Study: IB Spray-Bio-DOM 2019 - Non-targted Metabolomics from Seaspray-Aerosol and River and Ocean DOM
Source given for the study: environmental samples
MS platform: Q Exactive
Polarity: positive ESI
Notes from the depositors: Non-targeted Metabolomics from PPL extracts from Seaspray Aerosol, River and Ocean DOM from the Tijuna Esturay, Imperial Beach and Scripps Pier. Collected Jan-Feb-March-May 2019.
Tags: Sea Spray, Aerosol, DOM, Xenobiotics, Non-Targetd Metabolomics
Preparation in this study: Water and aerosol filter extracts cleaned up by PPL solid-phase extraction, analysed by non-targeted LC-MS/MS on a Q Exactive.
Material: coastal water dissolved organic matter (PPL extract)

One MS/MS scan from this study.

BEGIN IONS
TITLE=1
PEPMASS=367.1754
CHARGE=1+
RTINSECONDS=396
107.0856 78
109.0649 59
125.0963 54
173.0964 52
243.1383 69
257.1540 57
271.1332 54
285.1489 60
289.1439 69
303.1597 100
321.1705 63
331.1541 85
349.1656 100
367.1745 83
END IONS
Ion formula C19H27O7+; adduct and structure open.
Fragment ions: m/z 367.1745 C19H27O7+ (precursor); m/z 349.1656 C19H25O6+ (loss of H2O); m/z 331.1541 C19H23O5+ (loss of 2 H2O); m/z 321.1705 C18H25O5+ (loss of CH2O2); m/z 303.1597 C18H23O4+ (loss of CH2O2 + H2O); m/z 289.1439 C17H21O4+ (loss of C2H6O3); m/z 285.1489 C18H21O3+ (loss of CH6O4); m/z 271.1332 C17H19O3+ (loss of C2H8O4); m/z 257.1540 C17H21O2+ (loss of C2H6O5); m/z 243.1383 C16H19O2+ (loss of C3H8O5); m/z 173.0964 C12H13O+ (loss of C7H14O6); m/z 125.0963 C8H13O+; m/z 109.0649 C7H9O+; m/z 107.0856 C8H11+
